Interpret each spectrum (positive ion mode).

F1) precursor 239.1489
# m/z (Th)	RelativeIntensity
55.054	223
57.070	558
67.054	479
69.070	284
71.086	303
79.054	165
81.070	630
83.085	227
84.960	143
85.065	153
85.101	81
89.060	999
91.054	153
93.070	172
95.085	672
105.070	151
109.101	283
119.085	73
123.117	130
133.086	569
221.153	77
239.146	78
Composition C10H23O6+; not identified further. Estimated probability 0.98. Observed at 1.5 min.
Peak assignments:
133.086 = C6H13O3+
123.117 = C9H15+
119.085 = C9H11+
109.101 = C8H13+
105.070 = C8H9+
95.085 = C7H11+
93.070 = C7H9+
91.054 = C7H7+
89.060 = C4H9O2+
85.101 = C6H13+
85.065 = C5H9O+
83.085 = C6H11+
81.070 = C6H9+
79.054 = C6H7+
71.086 = C5H11+
69.070 = C5H9+
67.054 = C5H7+
57.070 = C4H9+
55.054 = C4H7+
Ranked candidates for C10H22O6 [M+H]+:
pentaethylene glycol, OCCOCCOCCOCCOCCO (30%)
none of these (70%)

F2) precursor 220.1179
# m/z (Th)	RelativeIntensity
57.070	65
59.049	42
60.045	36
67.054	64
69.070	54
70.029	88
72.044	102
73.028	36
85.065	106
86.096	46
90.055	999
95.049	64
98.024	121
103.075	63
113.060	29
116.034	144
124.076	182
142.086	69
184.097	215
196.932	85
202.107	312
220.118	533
Neutral formula C9H17NO5 ([M+H]+); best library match pantothenic acid, SMILES CC(C)(CO)C(O)C(=O)NCCC(=O)O. Stereochemistry is not determined. Belongs to Organic oxygen compounds > Organooxygen compounds. Observed at 0.7 min.
Peak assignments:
220.118 = C9H18NO5+ (precursor)
202.107 = C9H16NO4+
184.097 = C9H14NO3+
142.086 = C7H12NO2+
124.076 = C7H10NO+
116.034 = C4H6NO3+
113.060 = C6H9O2+
103.075 = C5H11O2+
98.024 = C4H4NO2+
95.049 = C6H7O+
90.055 = C3H8NO2+
86.096 = C5H12N+
85.065 = C5H9O+
73.028 = C3H5O2+
72.044 = C3H6NO+
70.029 = C3H4NO+
69.070 = C5H9+
67.054 = C5H7+
59.049 = C3H7O+
57.070 = C4H9+

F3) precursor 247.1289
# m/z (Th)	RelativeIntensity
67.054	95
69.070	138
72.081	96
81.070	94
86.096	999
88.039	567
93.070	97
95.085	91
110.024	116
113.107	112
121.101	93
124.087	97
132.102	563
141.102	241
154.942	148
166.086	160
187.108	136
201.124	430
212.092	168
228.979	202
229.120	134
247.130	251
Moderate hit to aspartylleucine, CC(C)CC(NC(=O)C(N)CC(=O)O)C(=O)O; C10H18N2O5 as [M+H]+. The formula is firmer than the structure. (Organic acids and derivatives / Carboxylic acids and derivatives). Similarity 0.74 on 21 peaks. Observed at 0.7 min.
Peak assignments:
247.130 = C10H19N2O5+ (precursor)
212.092 = C10H14NO4+
201.124 = C9H17N2O3+
187.108 = C8H15N2O3+
166.086 = C9H12NO2+
141.102 = C7H13N2O+
132.102 = C6H14NO2+
113.107 = C6H13N2+
110.024 = C5H4NO2+
88.039 = C3H6NO2+
86.096 = C5H12N+
72.081 = C4H10N+
69.070 = C5H9+

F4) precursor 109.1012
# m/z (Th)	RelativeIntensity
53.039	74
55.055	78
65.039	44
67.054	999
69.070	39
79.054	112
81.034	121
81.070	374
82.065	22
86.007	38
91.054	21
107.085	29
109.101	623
Composition C8H13+; not identified further. Estimated probability 1.00. Observed at 0.6 min.
Peak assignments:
109.101 = C8H13+ (precursor)
81.070 = C6H9+
79.054 = C6H7+
67.054 = C5H7+
65.039 = C5H5+
55.055 = C4H7+
53.039 = C4H5+

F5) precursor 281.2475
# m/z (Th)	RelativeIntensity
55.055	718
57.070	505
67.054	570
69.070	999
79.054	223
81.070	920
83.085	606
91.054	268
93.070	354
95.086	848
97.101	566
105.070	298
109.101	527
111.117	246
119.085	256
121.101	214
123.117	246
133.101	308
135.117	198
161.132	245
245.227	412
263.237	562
C18H32O2, seen as [M+H]+: FA 18:2. Double-bond position and branching are not determined. Belongs to fatty acid. Observed at 1.4 min.
Peak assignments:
263.237 = C18H31O+
245.227 = C18H29+
135.117 = C10H15+
133.101 = C10H13+
123.117 = C9H15+
121.101 = C9H13+
119.085 = C9H11+
111.117 = C8H15+
109.101 = C8H13+
105.070 = C8H9+
97.101 = C7H13+
95.086 = C7H11+
93.070 = C7H9+
91.054 = C7H7+
83.085 = C6H11+
81.070 = C6H9+
79.054 = C6H7+
69.070 = C5H9+
67.054 = C5H7+
57.070 = C4H9+
55.055 = C4H7+

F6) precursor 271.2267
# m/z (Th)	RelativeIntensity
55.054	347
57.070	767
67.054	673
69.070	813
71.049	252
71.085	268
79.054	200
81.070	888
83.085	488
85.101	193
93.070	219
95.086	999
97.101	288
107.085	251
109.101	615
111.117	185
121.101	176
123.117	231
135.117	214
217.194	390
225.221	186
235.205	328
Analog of FA 18:2;O; mass difference -26.0157, -C2H2. That gives C16H30O3 ([M+H]+). Suggests C2H2 fewer. Treat the relationship as a lead only. Observed at 1.9 min.
Peak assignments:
235.205 = C16H27O+
217.194 = C16H25+
135.117 = C10H15+
123.117 = C9H15+
121.101 = C9H13+
111.117 = C8H15+
109.101 = C8H13+
107.085 = C8H11+
97.101 = C7H13+
95.086 = C7H11+
93.070 = C7H9+
85.101 = C6H13+
83.085 = C6H11+
81.070 = C6H9+
79.054 = C6H7+
71.085 = C5H11+
71.049 = C4H7O+
69.070 = C5H9+
67.054 = C5H7+
57.070 = C4H9+
55.054 = C4H7+

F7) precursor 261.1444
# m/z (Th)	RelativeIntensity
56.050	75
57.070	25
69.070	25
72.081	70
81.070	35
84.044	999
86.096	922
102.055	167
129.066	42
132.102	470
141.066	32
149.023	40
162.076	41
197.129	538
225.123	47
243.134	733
C11H21N2O5+; most likely C11H20N2O5 as [M+H]+. No structure assigned. Class: Carboxylic acids and derivatives. Estimated probability 0.97. Observed at 0.7 min.
Peak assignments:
243.134 = C11H19N2O4+
225.123 = C11H17N2O3+
197.129 = C10H17N2O2+
162.076 = C6H12NO4+
132.102 = C6H14NO2+
129.066 = C5H9N2O2+
102.055 = C4H8NO2+
86.096 = C5H12N+
84.044 = C4H6NO+
72.081 = C4H10N+
56.050 = C3H6N+
Ranked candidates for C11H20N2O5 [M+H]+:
glutamylisoleucine, CCC(C)C(NC(=O)C(N)CCC(=O)O)C(=O)O (43%)
Glu-Leu, CC(C)CC(NC(=O)C(N)CCC(=O)O)C(=O)O (3%)
gamma-Glu-Ile, CCC(C)C(NC(=O)CCC(N)C(=O)O)C(=O)O (3%)
none of these (51%)

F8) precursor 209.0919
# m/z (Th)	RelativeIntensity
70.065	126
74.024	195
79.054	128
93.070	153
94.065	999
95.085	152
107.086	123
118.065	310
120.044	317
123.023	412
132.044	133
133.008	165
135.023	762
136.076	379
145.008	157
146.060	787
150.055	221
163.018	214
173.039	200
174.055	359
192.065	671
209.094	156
C10H12N2O3, seen as [M+H]+; assigned to Kynurenine, Nc1ccccc1C(=O)CC(N)C(=O)O. Estimated probability 0.93. Observed at 0.5 min.
Peak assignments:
209.094 = C10H13N2O3+ (precursor)
192.065 = C10H10NO3+
174.055 = C10H8NO2+
150.055 = C8H8NO2+
146.060 = C9H8NO+
136.076 = C8H10NO+
132.044 = C8H6NO+
120.044 = C7H6NO+
118.065 = C8H8N+
107.086 = C8H11+
95.085 = C7H11+
94.065 = C6H8N+
93.070 = C7H9+
79.054 = C6H7+
74.024 = C2H4NO2+
70.065 = C4H8N+
Ranked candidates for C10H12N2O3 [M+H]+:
Kynurenine, Nc1ccccc1C(=O)CC(N)C(=O)O (93%)
none of these (7%)

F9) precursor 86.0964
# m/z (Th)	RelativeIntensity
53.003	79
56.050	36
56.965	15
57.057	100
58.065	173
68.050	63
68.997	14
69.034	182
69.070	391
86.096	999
Composition C5H12N+; not identified further. May be an in-source fragment. Estimated probability 1.00. Observed at 0.5 min.
Peak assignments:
86.096 = C5H12N+ (precursor)
69.070 = C5H9+
58.065 = C3H8N+
56.050 = C3H6N+

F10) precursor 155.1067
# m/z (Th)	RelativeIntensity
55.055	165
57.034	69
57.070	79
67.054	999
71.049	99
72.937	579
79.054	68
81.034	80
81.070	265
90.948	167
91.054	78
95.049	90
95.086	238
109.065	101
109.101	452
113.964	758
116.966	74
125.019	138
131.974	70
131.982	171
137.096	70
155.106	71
C9H15O2+; most likely C9H14O2 as [M+H]+. No structure assigned. Estimated probability 0.91. Observed at 0.5 min.
Peak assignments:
155.106 = C9H15O2+ (precursor)
137.096 = C9H13O+
109.101 = C8H13+
109.065 = C7H9O+
95.086 = C7H11+
95.049 = C6H7O+
91.054 = C7H7+
81.070 = C6H9+
81.034 = C5H5O+
79.054 = C6H7+
71.049 = C4H7O+
67.054 = C5H7+
57.070 = C4H9+
57.034 = C3H5O+
55.055 = C4H7+
Ranked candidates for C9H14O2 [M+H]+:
2-nonen-4-olide, CCCCCC1C=CC(=O)O1 (12%)
none of these (88%)

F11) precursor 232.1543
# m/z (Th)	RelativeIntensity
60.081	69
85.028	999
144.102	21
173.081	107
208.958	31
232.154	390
Lipid: CAR 4:0 (C11H21NO4, [M+H]+). Observed at 0.7 min.
Peak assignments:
232.154 = C11H22NO4+ (precursor)
173.081 = C8H13O4+
85.028 = C4H5O2+
60.081 = C3H10N+

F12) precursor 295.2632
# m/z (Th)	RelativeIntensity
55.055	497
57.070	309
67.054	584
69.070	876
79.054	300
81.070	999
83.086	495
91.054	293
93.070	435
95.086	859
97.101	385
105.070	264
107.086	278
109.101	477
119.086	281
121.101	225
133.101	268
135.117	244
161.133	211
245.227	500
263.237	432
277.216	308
Lipid FA 18:1;O methyl ester (C19H36O3, [M+H-H2O]+), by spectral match. Class: fatty acid ester. Observed at 0.8 min.
Peak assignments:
263.237 = C18H31O+
245.227 = C18H29+
161.133 = C12H17+
135.117 = C10H15+
133.101 = C10H13+
121.101 = C9H13+
119.086 = C9H11+
109.101 = C8H13+
107.086 = C8H11+
105.070 = C8H9+
97.101 = C7H13+
95.086 = C7H11+
93.070 = C7H9+
91.054 = C7H7+
83.086 = C6H11+
81.070 = C6H9+
79.054 = C6H7+
69.070 = C5H9+
67.054 = C5H7+
57.070 = C4H9+
55.055 = C4H7+

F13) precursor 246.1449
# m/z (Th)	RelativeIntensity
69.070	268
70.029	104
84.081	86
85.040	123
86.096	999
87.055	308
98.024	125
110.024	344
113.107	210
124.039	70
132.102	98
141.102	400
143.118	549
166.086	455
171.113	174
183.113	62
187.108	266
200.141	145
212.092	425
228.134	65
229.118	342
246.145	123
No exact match. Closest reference: aspartylleucine, CC(C)CC(NC(=O)C(N)CC(=O)O)C(=O)O ([M+H]+ 247.1288), shifted by -0.9840 (+HN -O). That gives C10H19N3O4 ([M+H]+). The scaffold is a hypothesis. Observed at 0.6 min.
Peak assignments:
246.145 = C10H20N3O4+ (precursor)
229.118 = C10H17N2O4+
228.134 = C10H18N3O3+
187.108 = C8H15N2O3+
183.113 = C9H15N2O2+
166.086 = C9H12NO2+
143.118 = C7H15N2O+
141.102 = C7H13N2O+
132.102 = C6H14NO2+
124.039 = C6H6NO2+
113.107 = C6H13N2+
110.024 = C5H4NO2+
98.024 = C4H4NO2+
87.055 = C3H7N2O+
86.096 = C5H12N+
85.040 = C3H5N2O+
84.081 = C5H10N+
70.029 = C3H4NO+
69.070 = C5H9+

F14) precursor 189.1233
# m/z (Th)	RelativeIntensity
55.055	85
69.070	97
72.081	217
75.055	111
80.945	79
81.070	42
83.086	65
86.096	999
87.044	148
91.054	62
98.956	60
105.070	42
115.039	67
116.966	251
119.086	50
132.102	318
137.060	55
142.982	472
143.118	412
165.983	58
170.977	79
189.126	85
C8H17N2O3+; most likely C8H16N2O3 as [M+H]+. No structure assigned. Estimated probability 0.91. Observed at 0.6 min.
Peak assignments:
143.118 = C7H15N2O+
132.102 = C6H14NO2+
115.039 = C5H7O3+
91.054 = C7H7+
87.044 = C4H7O2+
86.096 = C5H12N+
83.086 = C6H11+
81.070 = C6H9+
75.055 = C2H7N2O+
72.081 = C4H10N+
69.070 = C5H9+
55.055 = C4H7+

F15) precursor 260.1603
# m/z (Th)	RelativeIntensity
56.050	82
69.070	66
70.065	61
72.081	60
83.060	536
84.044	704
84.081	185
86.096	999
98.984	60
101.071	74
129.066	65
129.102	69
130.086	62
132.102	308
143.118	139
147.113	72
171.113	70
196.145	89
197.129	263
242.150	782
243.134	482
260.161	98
C11H22N3O4+; most likely C11H21N3O4 as [M+H]+. No structure assigned. Class: Carboxylic acids and derivatives. Estimated probability 0.98. Observed at 0.6 min.
Peak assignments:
260.161 = C11H22N3O4+ (precursor)
243.134 = C11H19N2O4+
242.150 = C11H20N3O3+
197.129 = C10H17N2O2+
196.145 = C10H18N3O+
171.113 = C8H15N2O2+
147.113 = C6H15N2O2+
143.118 = C7H15N2O+
132.102 = C6H14NO2+
130.086 = C6H12NO2+
129.102 = C6H13N2O+
129.066 = C5H9N2O2+
101.071 = C4H9N2O+
86.096 = C5H12N+
84.081 = C5H10N+
84.044 = C4H6NO+
83.060 = C4H7N2+
72.081 = C4H10N+
70.065 = C4H8N+
69.070 = C5H9+
56.050 = C3H6N+
Ranked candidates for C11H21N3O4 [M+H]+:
Gln-Ile, CCC(C)C(NC(=O)C(N)CCC(N)=O)C(=O)O (13%)
Gln-Leu, CC(C)CC(NC(=O)C(N)CCC(N)=O)C(=O)O (4%)
none of these (83%)

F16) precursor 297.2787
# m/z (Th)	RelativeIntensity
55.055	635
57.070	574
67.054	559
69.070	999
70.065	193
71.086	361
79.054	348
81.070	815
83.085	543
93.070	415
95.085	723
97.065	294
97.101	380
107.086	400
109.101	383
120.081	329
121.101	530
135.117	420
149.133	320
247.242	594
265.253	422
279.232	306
Unassigned. Observed at 1.5 min.

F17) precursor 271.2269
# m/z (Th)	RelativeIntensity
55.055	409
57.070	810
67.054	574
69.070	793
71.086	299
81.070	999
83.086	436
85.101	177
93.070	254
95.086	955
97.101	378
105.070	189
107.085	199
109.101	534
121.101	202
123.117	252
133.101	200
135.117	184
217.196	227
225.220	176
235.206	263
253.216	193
Level 3: related to FA 18:2;O, with -C2H2 (-26.0157 Da). Formula C16H30O3, [M+H]+. Reads as C2H2 fewer. The scaffold is a hypothesis. Observed at 1.3 min.
Peak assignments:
253.216 = C16H29O2+
235.206 = C16H27O+
217.196 = C16H25+
135.117 = C10H15+
133.101 = C10H13+
123.117 = C9H15+
121.101 = C9H13+
109.101 = C8H13+
107.085 = C8H11+
105.070 = C8H9+
97.101 = C7H13+
95.086 = C7H11+
93.070 = C7H9+
85.101 = C6H13+
83.086 = C6H11+
81.070 = C6H9+
71.086 = C5H11+
69.070 = C5H9+
67.054 = C5H7+
57.070 = C4H9+
55.055 = C4H7+

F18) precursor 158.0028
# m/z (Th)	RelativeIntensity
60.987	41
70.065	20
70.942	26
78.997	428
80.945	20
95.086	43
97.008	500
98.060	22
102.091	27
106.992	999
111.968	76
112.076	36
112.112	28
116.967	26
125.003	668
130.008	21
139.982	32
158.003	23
No confident match or formula. Observed at 1.1 min.

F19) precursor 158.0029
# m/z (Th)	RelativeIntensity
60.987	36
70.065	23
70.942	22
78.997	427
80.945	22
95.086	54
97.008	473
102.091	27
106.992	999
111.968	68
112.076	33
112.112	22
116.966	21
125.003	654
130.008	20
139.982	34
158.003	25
No confident match or formula. Observed at 1.3 min.

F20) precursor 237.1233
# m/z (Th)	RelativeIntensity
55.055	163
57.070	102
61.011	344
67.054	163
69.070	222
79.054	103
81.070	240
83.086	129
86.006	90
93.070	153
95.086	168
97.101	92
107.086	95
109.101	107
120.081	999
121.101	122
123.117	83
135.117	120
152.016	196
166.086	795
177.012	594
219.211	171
C12H17N2O3+; most likely C12H16N2O3 as [M+H]+. No structure assigned. Class: Carboxylic acids and derivatives. Estimated probability 0.93. Observed at 1.0 min.
Peak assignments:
166.086 = C9H12NO2+
135.117 = C10H15+
123.117 = C9H15+
121.101 = C9H13+
120.081 = C8H10N+
109.101 = C8H13+
107.086 = C8H11+
97.101 = C7H13+
95.086 = C7H11+
93.070 = C7H9+
83.086 = C6H11+
81.070 = C6H9+
79.054 = C6H7+
69.070 = C5H9+
67.054 = C5H7+
57.070 = C4H9+
55.055 = C4H7+
Ranked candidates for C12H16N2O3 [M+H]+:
Ala-phe, CC(N)C(=O)NC(Cc1ccccc1)C(=O)O (25%)
beta-Ala-Phe, NCCC(=O)NC(Cc1ccccc1)C(=O)O (4%)
none of these (71%)

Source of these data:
Instrument: Q Exactive
Preparation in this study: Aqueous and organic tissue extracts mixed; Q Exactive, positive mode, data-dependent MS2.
Run details: method: Q Exactive, positive mode, ddMS2; run type: pooled QC
Dataset: Mice GIMap Oesophagus Positive
MassIVE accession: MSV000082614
